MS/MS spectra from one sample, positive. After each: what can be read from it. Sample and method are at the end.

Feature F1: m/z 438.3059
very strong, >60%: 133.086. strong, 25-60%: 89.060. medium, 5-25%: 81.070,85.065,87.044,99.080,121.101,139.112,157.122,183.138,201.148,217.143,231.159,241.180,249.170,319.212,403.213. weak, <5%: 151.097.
Ion C21H44NO8+, likely [M+NH4]+ of C21H40O8; structure open. Estimated probability 0.99. Observed at 8.4 min.

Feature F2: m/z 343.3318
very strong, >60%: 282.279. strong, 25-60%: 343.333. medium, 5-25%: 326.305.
Fragments: 326.305 C20H40NO2+, 282.279 C18H36NO+. Ion C20H43N2O2+, likely [M+H]+ of C20H42N2O2; structure open. Estimated probability 0.99. Observed at 9.8 min.
Chance of each structure for C20H42N2O2 [M+H]+: 16% N-[2-(2-hydroxyethylamino)ethyl]hexadecanamide, CCCCCCCCCCCCCCCC(=O)NCCNCCO; 6% CCCCCCCCCCCCCCCC(=O)N(CCN)CCO (in silico); 78% something else

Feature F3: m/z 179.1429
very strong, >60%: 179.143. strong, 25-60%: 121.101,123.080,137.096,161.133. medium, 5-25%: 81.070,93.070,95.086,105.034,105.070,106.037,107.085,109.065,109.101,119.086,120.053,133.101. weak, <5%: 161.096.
Main product ions: 137.096 C9H13O+, 123.080 C8H11O+, 121.101 C9H13+. Composition C12H19O+; not identified further. Estimated probability 1.00. Observed at 6.9 min.

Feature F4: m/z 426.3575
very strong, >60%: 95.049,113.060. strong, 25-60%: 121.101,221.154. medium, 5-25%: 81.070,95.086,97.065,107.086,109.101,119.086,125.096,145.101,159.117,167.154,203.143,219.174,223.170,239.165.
Main product ions: 221.154 C14H21O2+, 113.060 C6H9O2+, 95.049 C6H7O+. Composition C25H48NO4+; not identified further. Estimated probability 0.94. Observed at 11.1 min.

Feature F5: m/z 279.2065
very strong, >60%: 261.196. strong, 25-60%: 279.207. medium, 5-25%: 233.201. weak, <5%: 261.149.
Main product ions: 261.196 C16H25N2O+, 233.201 C15H25N2+. Ion C16H27N2O2+, likely [M+H]+ of C16H26N2O2; structure open. Estimated probability 0.85. Observed at 7.3 min.

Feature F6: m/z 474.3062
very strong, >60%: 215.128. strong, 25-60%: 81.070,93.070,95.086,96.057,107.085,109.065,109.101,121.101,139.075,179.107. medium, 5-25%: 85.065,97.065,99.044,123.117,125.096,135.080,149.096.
Main product ions: 215.128 C11H19O4+, 107.085 C8H11+. Composition C24H44NO8+; not identified further. Estimated probability 0.99. Observed at 9.6 min.

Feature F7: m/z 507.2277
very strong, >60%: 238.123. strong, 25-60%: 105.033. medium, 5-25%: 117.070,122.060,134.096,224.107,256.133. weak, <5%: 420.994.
Diagnostic: 105.033 benzoyl. Asperphenamate, C32H30N2O4, [M+H]+, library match (level 2). SMILES O=C(NC(COC(=O)C(Cc1ccccc1)NC(=O)c1ccccc1)Cc1ccccc1)c1ccccc1. (Organic acids and derivatives / Carboxylic acids and derivatives). Observed at 10.2 min.

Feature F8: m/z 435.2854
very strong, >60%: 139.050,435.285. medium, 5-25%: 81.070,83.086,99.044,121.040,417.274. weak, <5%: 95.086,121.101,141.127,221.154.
Tentative composition C24H39N2O5+. Another ion of the same compound would help confirm this. Estimated probability 0.67. Observed at 9.0 min.

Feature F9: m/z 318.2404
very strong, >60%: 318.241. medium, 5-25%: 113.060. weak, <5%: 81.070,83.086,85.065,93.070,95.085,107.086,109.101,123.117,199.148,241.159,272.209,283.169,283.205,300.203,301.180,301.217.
Composition C18H33NNaO2+; not identified further. Another ion of the same compound would help confirm this. Estimated probability 0.91. Observed at 10.3 min.

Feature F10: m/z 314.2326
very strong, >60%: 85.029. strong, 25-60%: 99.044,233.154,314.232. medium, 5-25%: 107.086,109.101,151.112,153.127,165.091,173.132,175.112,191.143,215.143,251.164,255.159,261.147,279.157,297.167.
Assigned ions: 255.159 C14H23O4+, 251.164 C15H23O3+, 233.154 C15H21O2+, 153.127 C10H17O+, 99.044 C5H7O2+, 85.029 C4H5O2+. Level 3: CAR 10:1 | C17H31NO4 | [M+H]+. The chain is known only by its carbons and double bonds. Observed at 7.2 min.

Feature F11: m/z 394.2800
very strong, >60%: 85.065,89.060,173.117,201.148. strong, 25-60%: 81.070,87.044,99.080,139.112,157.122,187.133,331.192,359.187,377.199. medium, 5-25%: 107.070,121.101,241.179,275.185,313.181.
Assigned ions: 201.148 C11H21O3+, 173.117 C9H17O3+, 157.122 C9H17O2+, 139.112 C9H15O+, 89.060 C4H9O2+, 85.065 C5H9O+. Ion C19H40NO7+, likely [M+NH4]+ of C19H36O7; structure open. Estimated probability 0.95. Observed at 8.3 min.

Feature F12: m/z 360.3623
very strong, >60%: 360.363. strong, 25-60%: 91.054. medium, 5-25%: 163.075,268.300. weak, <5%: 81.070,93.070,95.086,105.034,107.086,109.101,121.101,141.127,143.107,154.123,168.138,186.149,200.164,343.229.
Main product ions: 268.300 C18H38N+, 109.101 C8H13+, 95.086 C7H11+, 91.054 C7H7+. Composition C25H46N+; not identified further. Likely class: Benzene and substituted derivatives. Estimated probability 0.98. Observed at 10.4 min.

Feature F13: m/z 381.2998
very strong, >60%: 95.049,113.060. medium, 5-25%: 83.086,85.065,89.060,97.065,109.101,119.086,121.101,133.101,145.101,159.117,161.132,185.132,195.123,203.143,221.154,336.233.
Main product ions: 221.154 C14H21O2+, 121.101 C9H13+, 113.060 C6H9O2+, 95.049 C6H7O+. Tentative composition C23H41O4+. Estimated probability 0.88. Observed at 11.1 min.

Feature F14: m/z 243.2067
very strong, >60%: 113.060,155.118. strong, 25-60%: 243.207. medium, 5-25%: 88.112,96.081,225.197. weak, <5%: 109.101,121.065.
Main product ions: 225.197 C13H25N2O+, 155.118 C8H15N2O+, 113.060 C6H9O2+, 109.101 C8H13+, 96.081 C6H10N+, 88.112 C5H14N+. Ion C13H27N2O2+, likely [M+H]+ of C13H26N2O2; structure open. Estimated probability 0.95. Observed at 8.1 min.

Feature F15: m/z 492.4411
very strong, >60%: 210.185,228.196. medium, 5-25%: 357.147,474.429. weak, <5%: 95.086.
Fragments: 228.196 C13H26NO2+, 210.185 C13H24NO+, 95.086 C7H11+. [M+H]+ of Cer 31:3;O2, C31H57NO3. Estimated probability 0.97. Observed at 12.4 min.

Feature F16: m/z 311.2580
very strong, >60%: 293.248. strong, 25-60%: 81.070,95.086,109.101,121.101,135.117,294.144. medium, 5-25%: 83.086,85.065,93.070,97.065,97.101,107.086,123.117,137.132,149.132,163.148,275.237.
Fragments: 293.248 C19H33O2+, 121.101 C9H13+, 109.101 C8H13+, 95.086 C7H11+. Composition C19H35O3+; not identified further. Estimated probability 1.00. Observed at 10.8 min.

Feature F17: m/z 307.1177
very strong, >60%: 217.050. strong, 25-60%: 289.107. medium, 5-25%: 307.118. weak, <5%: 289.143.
Main product ions: 289.107 C16H17O5+, 217.050 C12H9O4+. Ion C16H19O6+, likely [M+H]+ of C16H18O6; structure open. Estimated probability 0.90. Observed at 6.8 min.

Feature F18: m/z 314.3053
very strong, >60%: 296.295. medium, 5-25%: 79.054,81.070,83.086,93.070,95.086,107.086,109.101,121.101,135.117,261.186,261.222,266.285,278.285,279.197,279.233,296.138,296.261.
Main product ions: 296.295 C19H38NO+, 266.285 C18H36N+, 95.086 C7H11+, 81.070 C6H9+. Ion C19H40NO2+, likely [M+H]+ of C19H39NO2; structure open. Estimated probability 0.92. Observed at 9.9 min.

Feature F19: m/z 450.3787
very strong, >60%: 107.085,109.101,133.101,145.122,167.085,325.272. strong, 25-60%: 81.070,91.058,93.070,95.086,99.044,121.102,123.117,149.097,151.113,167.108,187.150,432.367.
Composition C24H52NO6+; not identified further. Another ion of the same compound would help confirm this. Estimated probability 0.93. Observed at 10.9 min.

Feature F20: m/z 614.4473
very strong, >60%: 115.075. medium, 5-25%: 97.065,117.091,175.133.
Fragment formulas: 117.091 C6H13O2+, 115.075 C6H11O2+, 97.065 C6H9O+. Ion C30H64NO11+, likely [M+NH4]+ of C30H60O11; structure open. Likely class: Organooxygen compounds. Estimated probability 0.95. Observed at 9.5 min.
Chance of each structure for C30H60O11 [M+NH4]+: 14% CC(O)COC(C)COC(C)COC(C)COC(C)COC(C)COC(C)COC(C)COC(C)COCC1CO1 (in silico); 3% CC(CO)OCC(C)OCC(C)OCC(C)OCC(C)OCC(C)OCC(C)OCC(C)OCC(C)OCC1CO1 (in silico); 83% something else

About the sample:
Source given for the study: environmental samples
Mass spectrometer: Q Exactive
Study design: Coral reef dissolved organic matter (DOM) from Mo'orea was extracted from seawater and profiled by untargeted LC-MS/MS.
Setting: coral reef, Mo'orea
Material: seawater DOM (PPL extract)
Method: Q Exactive LC-MS/MS, PPL extract
Study: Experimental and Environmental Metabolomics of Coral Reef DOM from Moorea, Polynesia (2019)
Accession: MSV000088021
